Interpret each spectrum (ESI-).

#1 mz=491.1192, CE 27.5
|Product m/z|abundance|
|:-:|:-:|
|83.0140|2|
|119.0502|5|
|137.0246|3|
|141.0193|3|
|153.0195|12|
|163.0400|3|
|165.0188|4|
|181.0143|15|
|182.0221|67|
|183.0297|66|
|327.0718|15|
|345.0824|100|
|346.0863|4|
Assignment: C23H23O12-; most likely C23H24O12 as [M-H]-. No structure assigned.
Peaks:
119.0502 = C8H7O-
153.0195 = C7H5O4-
165.0188 = C8H5O4-
181.0143 = C8H5O5-
182.0221 = C8H6O5-•
183.0297 = C8H7O5-
327.0718 = C14H15O9-
345.0824 = C14H17O10-

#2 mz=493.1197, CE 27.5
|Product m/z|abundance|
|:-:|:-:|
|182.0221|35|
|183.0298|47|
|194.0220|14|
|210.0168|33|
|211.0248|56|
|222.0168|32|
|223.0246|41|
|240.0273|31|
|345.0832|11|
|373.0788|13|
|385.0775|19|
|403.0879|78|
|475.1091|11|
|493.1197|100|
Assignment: C19H25O15-; most likely C19H26O15 as [M-H]-. No structure assigned.
Peaks:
182.0221 = C8H6O5-•
183.0298 = C8H7O5-
194.0220 = C9H6O5-•
210.0168 = C9H6O6-•
211.0248 = C9H7O6-
222.0168 = C10H6O6-•
223.0246 = C10H7O6-
240.0273 = C10H8O7-•
345.0832 = C14H17O10-
373.0788 = C15H17O11-
385.0775 = C16H17O11-
403.0879 = C16H19O12- loss of C3H6O3
475.1091 = C19H23O14- loss of H2O
493.1197 = precursor

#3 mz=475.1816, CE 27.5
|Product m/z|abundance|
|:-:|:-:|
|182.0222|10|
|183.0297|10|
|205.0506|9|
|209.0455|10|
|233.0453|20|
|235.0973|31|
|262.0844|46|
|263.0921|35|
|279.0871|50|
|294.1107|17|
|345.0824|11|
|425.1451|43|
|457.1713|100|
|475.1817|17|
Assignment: C21H31O12-; most likely C21H32O12 as [M-H]-. No structure assigned.
Peaks:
182.0222 = C8H6O5-•
183.0297 = C8H7O5-
205.0506 = C11H9O4-
209.0455 = C10H9O5-
233.0453 = C12H9O5-
235.0973 = C13H15O4-
262.0844 = C14H14O5-•
263.0921 = C14H15O5-
279.0871 = C14H15O6-
294.1107 = C15H18O6-•
345.0824 = C14H17O10-
425.1451 = C20H25O10- loss of CH6O2
457.1713 = C21H29O11- loss of H2O
475.1817 = precursor

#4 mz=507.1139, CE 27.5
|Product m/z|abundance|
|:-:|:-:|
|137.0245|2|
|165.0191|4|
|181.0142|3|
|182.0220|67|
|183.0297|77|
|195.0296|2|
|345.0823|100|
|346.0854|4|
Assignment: C23H23O13-; most likely C23H24O13 as [M-H]-. No structure assigned.
Peaks:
182.0220 = C8H6O5-•
183.0297 = C8H7O5-
345.0823 = C14H17O10-

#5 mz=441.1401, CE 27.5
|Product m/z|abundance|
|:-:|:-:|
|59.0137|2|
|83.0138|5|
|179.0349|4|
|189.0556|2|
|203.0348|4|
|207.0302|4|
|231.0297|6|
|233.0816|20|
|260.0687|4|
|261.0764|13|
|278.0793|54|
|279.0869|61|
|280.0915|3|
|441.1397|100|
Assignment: C20H25O11-; most likely C20H26O11 as [M-H]-. No structure assigned.
Peaks:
59.0137 = C2H3O2-
83.0138 = C4H3O2-
179.0349 = C9H7O4-
203.0348 = C11H7O4-
207.0302 = C10H7O5-
231.0297 = C12H7O5-
233.0816 = C13H13O4-
261.0764 = C14H13O5-
278.0793 = C14H14O6-•
279.0869 = C14H15O6-
441.1397 = precursor

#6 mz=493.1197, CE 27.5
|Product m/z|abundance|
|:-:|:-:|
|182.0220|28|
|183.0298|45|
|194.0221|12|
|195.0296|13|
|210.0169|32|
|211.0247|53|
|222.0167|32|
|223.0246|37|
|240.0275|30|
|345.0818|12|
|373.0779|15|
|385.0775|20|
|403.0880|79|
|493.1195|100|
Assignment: C19H25O15-; most likely C19H26O15 as [M-H]-. No structure assigned.
Peaks:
182.0220 = C8H6O5-•
183.0298 = C8H7O5-
194.0221 = C9H6O5-•
195.0296 = C9H7O5-
210.0169 = C9H6O6-•
211.0247 = C9H7O6-
222.0167 = C10H6O6-•
223.0246 = C10H7O6-
240.0275 = C10H8O7-•
373.0779 = C15H17O11-
385.0775 = C16H17O11-
403.0880 = C16H19O12- loss of C3H6O3
493.1195 = precursor

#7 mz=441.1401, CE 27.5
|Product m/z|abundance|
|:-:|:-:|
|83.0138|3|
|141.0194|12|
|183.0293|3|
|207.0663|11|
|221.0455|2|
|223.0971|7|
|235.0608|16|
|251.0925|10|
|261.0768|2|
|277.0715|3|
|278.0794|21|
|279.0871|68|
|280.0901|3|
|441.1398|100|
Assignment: C20H25O11-; most likely C20H26O11 as [M-H]-. No structure assigned.
Peaks:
83.0138 = C4H3O2-
141.0194 = C6H5O4-
207.0663 = C11H11O4-
223.0971 = C12H15O4-
235.0608 = C12H11O5-
251.0925 = C13H15O5-
277.0715 = C14H13O6-
278.0794 = C14H14O6-•
279.0871 = C14H15O6-
441.1398 = precursor

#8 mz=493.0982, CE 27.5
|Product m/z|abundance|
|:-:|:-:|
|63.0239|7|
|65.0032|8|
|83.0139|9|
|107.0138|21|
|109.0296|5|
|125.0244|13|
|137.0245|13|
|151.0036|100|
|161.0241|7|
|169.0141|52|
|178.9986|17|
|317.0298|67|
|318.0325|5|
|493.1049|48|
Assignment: C22H21O13-; most likely C22H22O13 as [M-H]-. No structure assigned. Class: Flavonoids.
Peaks:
63.0239 = C5H3-
65.0032 = C4HO-
83.0139 = C4H3O2-
109.0296 = C6H5O2-
125.0244 = C6H5O3-
137.0245 = C7H5O3-
161.0241 = C9H5O3-
169.0141 = C7H5O5-
317.0298 = C15H9O8-
493.1049 = precursor

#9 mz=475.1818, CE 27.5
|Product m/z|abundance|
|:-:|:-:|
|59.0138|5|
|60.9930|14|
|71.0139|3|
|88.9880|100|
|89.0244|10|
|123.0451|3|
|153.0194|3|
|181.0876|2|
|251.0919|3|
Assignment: Precursor ion composition C21H31O12-; no structure assigned.
Peaks:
59.0138 = C2H3O2-
60.9930 = CHO3-
88.9880 = C2HO4-
89.0244 = C3H5O3-

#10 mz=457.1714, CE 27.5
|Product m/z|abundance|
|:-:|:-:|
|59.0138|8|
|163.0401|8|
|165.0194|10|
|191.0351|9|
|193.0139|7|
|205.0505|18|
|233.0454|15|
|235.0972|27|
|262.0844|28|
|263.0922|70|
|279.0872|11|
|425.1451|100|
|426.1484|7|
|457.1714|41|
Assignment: C21H29O11-; most likely C21H30O11 as [M-H]-. No structure assigned.
Peaks:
59.0138 = C2H3O2-
163.0401 = C9H7O3-
165.0194 = C8H5O4-
191.0351 = C10H7O4-
193.0139 = C9H5O5-
205.0505 = C11H9O4-
233.0454 = C12H9O5-
235.0972 = C13H15O4-
262.0844 = C14H14O5-•
263.0922 = C14H15O5-
279.0872 = C14H15O6-
425.1451 = C20H25O10- loss of CH4O
457.1714 = precursor

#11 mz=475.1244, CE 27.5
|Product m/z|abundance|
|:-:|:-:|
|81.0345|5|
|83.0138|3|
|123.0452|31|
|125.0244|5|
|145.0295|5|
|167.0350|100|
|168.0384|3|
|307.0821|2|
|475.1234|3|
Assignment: C23H23O11-; most likely C23H24O11 as [M-H]-. No structure assigned. Class: Organooxygen compounds.
Peaks:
81.0345 = C5H5O-
123.0452 = C7H7O2-
125.0244 = C6H5O3-
145.0295 = C9H5O2-
167.0350 = C8H7O4-
475.1234 = precursor

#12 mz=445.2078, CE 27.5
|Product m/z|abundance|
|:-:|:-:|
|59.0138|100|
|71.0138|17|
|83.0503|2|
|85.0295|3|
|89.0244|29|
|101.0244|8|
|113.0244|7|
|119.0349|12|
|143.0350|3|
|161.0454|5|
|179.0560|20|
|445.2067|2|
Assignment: C21H33O10-; most likely C21H34O10 as [M-H]-. No structure assigned. Class: Prenol lipids.
Ranked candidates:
CC(C=CC1(O)C(C)(C)CC(OC2OC(CO)C(O)C(O)C2O)CC1(C)O)=CC(=O)O as [M-H]-, p=0.05
CC(=O)C=CC=C1C(C)(C)CC(OC2OC(CO)C(O)C(O)C2O)CC1(C)O as [M+HCOO]-, p=0.04
CC(=CCC(COC1OC(CO)C(O)C(O)C1O)C(C)C(=O)O)CC1CC(C)C(=O)O1 as [M-H]-, p=0.03
none of these, p=0.88
Peaks:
59.0138 = C2H3O2-
71.0138 = C3H3O2-
89.0244 = C3H5O3-
101.0244 = C4H5O3-
113.0244 = C5H5O3-
119.0349 = C4H7O4-
161.0454 = C6H9O5-
179.0560 = C6H11O6-
445.2067 = precursor

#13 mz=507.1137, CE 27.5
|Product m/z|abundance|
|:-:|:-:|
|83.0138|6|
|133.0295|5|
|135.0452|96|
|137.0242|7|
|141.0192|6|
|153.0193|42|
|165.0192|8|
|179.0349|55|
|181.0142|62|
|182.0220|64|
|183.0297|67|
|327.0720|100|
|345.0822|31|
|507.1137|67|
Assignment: C23H23O13-; most likely C23H24O13 as [M-H]-. No structure assigned.
Peaks:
83.0138 = C4H3O2-
133.0295 = C8H5O2-
135.0452 = C8H7O2-
137.0242 = C7H5O3-
141.0192 = C6H5O4-
153.0193 = C7H5O4-
165.0192 = C8H5O4-
179.0349 = C9H7O4-
181.0142 = C8H5O5-
182.0220 = C8H6O5-•
183.0297 = C8H7O5-
327.0720 = C14H15O9-
345.0822 = C14H17O10-
507.1137 = precursor

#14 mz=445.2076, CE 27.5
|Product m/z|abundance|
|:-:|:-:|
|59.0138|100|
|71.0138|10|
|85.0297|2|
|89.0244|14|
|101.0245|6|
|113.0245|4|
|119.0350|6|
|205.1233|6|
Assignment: C21H33O10-; most likely C21H34O10 as [M-H]-. No structure assigned. Class: Prenol lipids.
Ranked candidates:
CC(C=CC1(O)C(C)(C)CC(OC2OC(CO)C(O)C(O)C2O)CC1(C)O)=CC(=O)O as [M-H]-, p=0.05
CC(=O)C=CC=C1C(C)(C)CC(OC2OC(CO)C(O)C(O)C2O)CC1(C)O as [M+HCOO]-, p=0.04
CC(=CCC(COC1OC(CO)C(O)C(O)C1O)C(C)C(=O)O)CC1CC(C)C(=O)O1 as [M-H]-, p=0.03
none of these, p=0.88
Peaks:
59.0138 = C2H3O2-
71.0138 = C3H3O2-
89.0244 = C3H5O3-
101.0245 = C4H5O3-
113.0245 = C5H5O3-
119.0350 = C4H7O4-
205.1233 = C13H17O2-

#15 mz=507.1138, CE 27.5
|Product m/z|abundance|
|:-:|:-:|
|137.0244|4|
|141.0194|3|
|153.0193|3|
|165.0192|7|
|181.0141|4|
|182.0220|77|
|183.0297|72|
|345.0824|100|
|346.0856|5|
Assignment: C23H23O13-; most likely C23H24O13 as [M-H]-. No structure assigned.
Peaks:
165.0192 = C8H5O4-
181.0141 = C8H5O5-
182.0220 = C8H6O5-•
183.0297 = C8H7O5-
345.0824 = C14H17O10-

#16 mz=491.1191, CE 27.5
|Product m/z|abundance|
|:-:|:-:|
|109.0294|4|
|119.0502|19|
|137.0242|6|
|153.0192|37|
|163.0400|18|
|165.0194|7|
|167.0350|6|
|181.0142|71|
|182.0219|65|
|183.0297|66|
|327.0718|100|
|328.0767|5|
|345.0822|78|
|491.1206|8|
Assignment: C23H23O12-; most likely C23H24O12 as [M-H]-. No structure assigned.
Peaks:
109.0294 = C6H5O2-
119.0502 = C8H7O-
137.0242 = C7H5O3-
153.0192 = C7H5O4-
163.0400 = C9H7O3-
165.0194 = C8H5O4-
167.0350 = C8H7O4-
181.0142 = C8H5O5-
182.0219 = C8H6O5-•
183.0297 = C8H7O5-
327.0718 = C14H15O9-
345.0822 = C14H17O10-
491.1206 = precursor

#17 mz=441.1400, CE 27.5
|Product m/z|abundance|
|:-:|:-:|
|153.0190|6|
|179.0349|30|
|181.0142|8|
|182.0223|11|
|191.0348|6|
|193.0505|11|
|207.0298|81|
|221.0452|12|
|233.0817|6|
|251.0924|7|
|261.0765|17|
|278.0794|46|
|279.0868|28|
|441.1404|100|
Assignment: C20H25O11-; most likely C20H26O11 as [M-H]-. No structure assigned.
Peaks:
153.0190 = C7H5O4-
179.0349 = C9H7O4-
181.0142 = C8H5O5-
182.0223 = C8H6O5-•
191.0348 = C10H7O4-
193.0505 = C10H9O4-
207.0298 = C10H7O5-
221.0452 = C11H9O5-
233.0817 = C13H13O4-
251.0924 = C13H15O5-
261.0765 = C14H13O5-
278.0794 = C14H14O6-•
279.0868 = C14H15O6-
441.1404 = precursor

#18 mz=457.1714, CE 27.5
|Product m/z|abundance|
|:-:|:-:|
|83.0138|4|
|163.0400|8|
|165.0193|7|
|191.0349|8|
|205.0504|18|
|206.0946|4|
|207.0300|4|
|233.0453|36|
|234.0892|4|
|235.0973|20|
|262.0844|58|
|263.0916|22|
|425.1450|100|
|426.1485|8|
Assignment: C21H29O11-; most likely C21H30O11 as [M-H]-. No structure assigned.
Peaks:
163.0400 = C9H7O3-
165.0193 = C8H5O4-
191.0349 = C10H7O4-
205.0504 = C11H9O4-
207.0300 = C10H7O5-
233.0453 = C12H9O5-
235.0973 = C13H15O4-
262.0844 = C14H14O5-•
425.1450 = C20H25O10- loss of CH4O

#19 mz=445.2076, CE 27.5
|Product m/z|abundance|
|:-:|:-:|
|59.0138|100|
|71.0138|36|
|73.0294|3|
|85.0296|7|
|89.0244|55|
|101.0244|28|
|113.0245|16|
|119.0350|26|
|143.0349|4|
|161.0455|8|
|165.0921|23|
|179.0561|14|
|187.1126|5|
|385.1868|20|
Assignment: Composition C21H33O10-; not identified further. Class: Prenol lipids.
Peaks:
59.0138 = C2H3O2-
71.0138 = C3H3O2-
85.0296 = C4H5O2-
89.0244 = C3H5O3-
101.0244 = C4H5O3-
113.0245 = C5H5O3-
119.0350 = C4H7O4-
143.0349 = C6H7O4-
161.0455 = C6H9O5-
165.0921 = C10H13O2-
179.0561 = C6H11O6-
187.1126 = C13H15O-
385.1868 = C19H29O8- loss of C2H4O2

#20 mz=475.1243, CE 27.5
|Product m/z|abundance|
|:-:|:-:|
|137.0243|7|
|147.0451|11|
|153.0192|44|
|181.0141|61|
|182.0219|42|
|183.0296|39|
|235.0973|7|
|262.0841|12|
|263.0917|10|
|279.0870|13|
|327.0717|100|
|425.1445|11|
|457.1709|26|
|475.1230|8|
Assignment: C23H23O11-; most likely C23H24O11 as [M-H]-. No structure assigned.
Peaks:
137.0243 = C7H5O3-
147.0451 = C9H7O2-
153.0192 = C7H5O4-
181.0141 = C8H5O5-
182.0219 = C8H6O5-•
183.0296 = C8H7O5-
235.0973 = C13H15O4-
262.0841 = C14H14O5-•
279.0870 = C14H15O6-
327.0717 = C14H15O9-
475.1230 = precursor

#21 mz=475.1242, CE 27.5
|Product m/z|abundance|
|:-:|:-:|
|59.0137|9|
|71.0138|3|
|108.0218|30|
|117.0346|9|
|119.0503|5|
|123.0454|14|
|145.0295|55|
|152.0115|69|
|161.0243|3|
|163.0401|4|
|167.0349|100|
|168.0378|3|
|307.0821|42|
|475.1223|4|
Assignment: Composition C23H23O11-; not identified further. Class: Tannins.
Peaks:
59.0137 = C2H3O2-
108.0218 = C6H4O2-•
117.0346 = C8H5O-
119.0503 = C8H7O-
123.0454 = C7H7O2-
145.0295 = C9H5O2-
152.0115 = C7H4O4-•
163.0401 = C9H7O3-
167.0349 = C8H7O4-
307.0821 = C15H15O7-
475.1223 = precursor

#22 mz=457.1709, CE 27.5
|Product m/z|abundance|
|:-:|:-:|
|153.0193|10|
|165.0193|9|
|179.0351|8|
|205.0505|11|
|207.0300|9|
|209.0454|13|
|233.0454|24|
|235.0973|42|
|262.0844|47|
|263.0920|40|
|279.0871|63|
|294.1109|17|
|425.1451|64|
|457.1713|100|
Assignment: C21H29O11-; most likely C21H30O11 as [M-H]-. No structure assigned.
Peaks:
153.0193 = C7H5O4-
165.0193 = C8H5O4-
179.0351 = C9H7O4-
205.0505 = C11H9O4-
207.0300 = C10H7O5-
209.0454 = C10H9O5-
233.0454 = C12H9O5-
235.0973 = C13H15O4-
262.0844 = C14H14O5-•
263.0920 = C14H15O5-
279.0871 = C14H15O6-
294.1109 = C15H18O6-•
425.1451 = C20H25O10- loss of CH4O
457.1713 = precursor

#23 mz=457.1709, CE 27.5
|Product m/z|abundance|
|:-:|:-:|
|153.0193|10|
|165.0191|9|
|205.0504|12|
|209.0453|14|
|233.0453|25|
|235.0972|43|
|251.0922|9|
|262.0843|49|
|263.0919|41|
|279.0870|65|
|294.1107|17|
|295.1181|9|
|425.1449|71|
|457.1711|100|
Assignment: C21H29O11-; most likely C21H30O11 as [M-H]-. No structure assigned.
Peaks:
153.0193 = C7H5O4-
165.0191 = C8H5O4-
205.0504 = C11H9O4-
209.0453 = C10H9O5-
233.0453 = C12H9O5-
235.0972 = C13H15O4-
251.0922 = C13H15O5-
262.0843 = C14H14O5-•
263.0919 = C14H15O5-
279.0870 = C14H15O6-
294.1107 = C15H18O6-•
295.1181 = C15H19O6-
425.1449 = C20H25O10- loss of CH4O
457.1711 = precursor

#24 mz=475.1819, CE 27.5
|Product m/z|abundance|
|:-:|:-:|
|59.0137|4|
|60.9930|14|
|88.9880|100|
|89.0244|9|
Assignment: The ion is best explained as C21H31O12-.
Peaks:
60.9930 = CHO3-
88.9880 = C2HO4-
89.0244 = C3H5O3-

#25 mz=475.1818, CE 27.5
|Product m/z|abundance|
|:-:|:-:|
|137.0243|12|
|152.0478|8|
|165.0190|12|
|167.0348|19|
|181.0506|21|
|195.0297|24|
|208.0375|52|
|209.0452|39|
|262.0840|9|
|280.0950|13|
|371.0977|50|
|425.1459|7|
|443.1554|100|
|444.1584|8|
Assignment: Best ion formula, uncertain: C21H31O12-.
Peaks:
137.0243 = C7H5O3-
165.0190 = C8H5O4-
167.0348 = C8H7O4-
181.0506 = C9H9O4-
195.0297 = C9H7O5-
208.0375 = C10H8O5-•
209.0452 = C10H9O5-
280.0950 = C14H16O6-•
371.0977 = C16H19O10-
425.1459 = C20H25O10- loss of CH6O2
443.1554 = C20H27O11- loss of CH4O

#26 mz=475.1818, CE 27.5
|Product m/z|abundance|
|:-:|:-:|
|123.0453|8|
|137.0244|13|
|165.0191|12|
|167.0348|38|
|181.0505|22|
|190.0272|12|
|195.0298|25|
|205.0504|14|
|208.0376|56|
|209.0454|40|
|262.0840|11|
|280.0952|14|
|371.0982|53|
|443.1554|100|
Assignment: Best ion formula, uncertain: C21H31O12-.
Peaks:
123.0453 = C7H7O2-
137.0244 = C7H5O3-
165.0191 = C8H5O4-
167.0348 = C8H7O4-
181.0505 = C9H9O4-
190.0272 = C10H6O4-•
195.0298 = C9H7O5-
205.0504 = C11H9O4-
208.0376 = C10H8O5-•
209.0454 = C10H9O5-
280.0952 = C14H16O6-•
371.0982 = C16H19O10-
443.1554 = C20H27O11- loss of CH4O

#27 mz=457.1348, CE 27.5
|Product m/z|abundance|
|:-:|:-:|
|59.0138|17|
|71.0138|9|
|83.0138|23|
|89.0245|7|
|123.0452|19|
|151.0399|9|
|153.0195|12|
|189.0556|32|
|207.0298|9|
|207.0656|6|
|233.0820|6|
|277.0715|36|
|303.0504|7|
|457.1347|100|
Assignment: C20H25O12-; most likely C20H26O12 as [M-H]-. No structure assigned.
Ranked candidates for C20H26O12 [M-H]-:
CC(O)C1=CC2(CCC3C(C(=O)O)=COC(OC4OC(CO)C(O)C(O)C4O)C32)OC1=O, p=0.15
none of these, p=0.85
Peaks:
59.0138 = C2H3O2-
71.0138 = C3H3O2-
83.0138 = C4H3O2-
89.0245 = C3H5O3-
123.0452 = C7H7O2-
151.0399 = C8H7O3-
153.0195 = C7H5O4-
189.0556 = C11H9O3-
207.0298 = C10H7O5-
233.0820 = C13H13O4-
277.0715 = C14H13O6-
457.1347 = precursor

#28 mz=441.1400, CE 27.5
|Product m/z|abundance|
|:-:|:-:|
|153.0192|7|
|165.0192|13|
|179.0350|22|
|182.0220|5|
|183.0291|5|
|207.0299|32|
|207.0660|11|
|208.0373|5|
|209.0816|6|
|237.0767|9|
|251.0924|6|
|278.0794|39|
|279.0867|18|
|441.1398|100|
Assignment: C20H25O11-; most likely C20H26O11 as [M-H]-. No structure assigned.
Peaks:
153.0192 = C7H5O4-
165.0192 = C8H5O4-
179.0350 = C9H7O4-
182.0220 = C8H6O5-•
207.0299 = C10H7O5-
207.0660 = C11H11O4-
208.0373 = C10H8O5-•
209.0816 = C11H13O4-
237.0767 = C12H13O5-
251.0924 = C13H15O5-
278.0794 = C14H14O6-•
441.1398 = precursor

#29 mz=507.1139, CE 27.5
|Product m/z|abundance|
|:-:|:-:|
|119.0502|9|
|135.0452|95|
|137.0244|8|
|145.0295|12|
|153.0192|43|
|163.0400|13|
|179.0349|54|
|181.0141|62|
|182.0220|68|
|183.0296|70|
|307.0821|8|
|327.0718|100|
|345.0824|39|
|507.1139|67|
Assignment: C23H23O13-; most likely C23H24O13 as [M-H]-. No structure assigned.
Peaks:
119.0502 = C8H7O-
135.0452 = C8H7O2-
137.0244 = C7H5O3-
145.0295 = C9H5O2-
153.0192 = C7H5O4-
163.0400 = C9H7O3-
179.0349 = C9H7O4-
181.0141 = C8H5O5-
182.0220 = C8H6O5-•
183.0296 = C8H7O5-
307.0821 = C15H15O7-
327.0718 = C14H15O9-
345.0824 = C14H17O10-
507.1139 = precursor

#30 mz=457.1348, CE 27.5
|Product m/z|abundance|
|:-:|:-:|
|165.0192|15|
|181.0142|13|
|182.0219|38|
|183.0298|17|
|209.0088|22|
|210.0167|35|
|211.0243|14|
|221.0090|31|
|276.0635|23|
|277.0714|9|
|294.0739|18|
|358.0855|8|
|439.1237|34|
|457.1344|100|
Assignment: C20H25O12-; most likely C20H26O12 as [M-H]-. No structure assigned.
Peaks:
165.0192 = C8H5O4-
181.0142 = C8H5O5-
182.0219 = C8H6O5-•
183.0298 = C8H7O5-
209.0088 = C9H5O6-
210.0167 = C9H6O6-•
211.0243 = C9H7O6-
276.0635 = C14H12O6-•
277.0714 = C14H13O6-
294.0739 = C14H14O7-•
439.1237 = C20H23O11- loss of H2O
457.1344 = precursor

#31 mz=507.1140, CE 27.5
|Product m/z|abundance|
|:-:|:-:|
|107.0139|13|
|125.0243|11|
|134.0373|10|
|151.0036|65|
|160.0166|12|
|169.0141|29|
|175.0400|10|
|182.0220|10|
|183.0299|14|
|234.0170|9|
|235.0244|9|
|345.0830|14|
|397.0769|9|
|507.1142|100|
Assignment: C23H23O13-; most likely C23H24O13 as [M-H]-. No structure assigned.
Peaks:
125.0243 = C6H5O3-
134.0373 = C8H6O2-•
169.0141 = C7H5O5-
175.0400 = C10H7O3-
182.0220 = C8H6O5-•
183.0299 = C8H7O5-
234.0170 = C11H6O6-•
235.0244 = C11H7O6-
345.0830 = C14H17O10-
397.0769 = C17H17O11-
507.1142 = precursor

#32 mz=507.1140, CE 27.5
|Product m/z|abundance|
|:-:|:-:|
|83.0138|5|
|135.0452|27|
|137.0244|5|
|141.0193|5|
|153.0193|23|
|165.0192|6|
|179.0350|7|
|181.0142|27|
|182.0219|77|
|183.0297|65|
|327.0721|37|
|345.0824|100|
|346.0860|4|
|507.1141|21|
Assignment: C23H23O13-; most likely C23H24O13 as [M-H]-. No structure assigned.
Peaks:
83.0138 = C4H3O2-
135.0452 = C8H7O2-
137.0244 = C7H5O3-
141.0193 = C6H5O4-
153.0193 = C7H5O4-
165.0192 = C8H5O4-
179.0350 = C9H7O4-
181.0142 = C8H5O5-
182.0219 = C8H6O5-•
183.0297 = C8H7O5-
327.0721 = C14H15O9-
345.0824 = C14H17O10-
507.1141 = precursor

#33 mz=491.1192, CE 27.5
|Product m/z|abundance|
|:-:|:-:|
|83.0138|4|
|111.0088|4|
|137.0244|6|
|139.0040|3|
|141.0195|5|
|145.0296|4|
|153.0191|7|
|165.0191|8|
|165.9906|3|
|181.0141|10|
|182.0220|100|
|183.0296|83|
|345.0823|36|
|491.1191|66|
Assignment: C23H23O12-; most likely C23H24O12 as [M-H]-. No structure assigned.
Peaks:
137.0244 = C7H5O3-
141.0195 = C6H5O4-
153.0191 = C7H5O4-
165.0191 = C8H5O4-
181.0141 = C8H5O5-
182.0220 = C8H6O5-•
183.0296 = C8H7O5-
345.0823 = C14H17O10-
491.1191 = precursor

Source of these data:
Source given for the study: Pleuropterus multiflorus
MS platform: Q Exactive
Title: Reference metabolome of Pleuropterus multiflorus, several tissues, redundant spectra removed
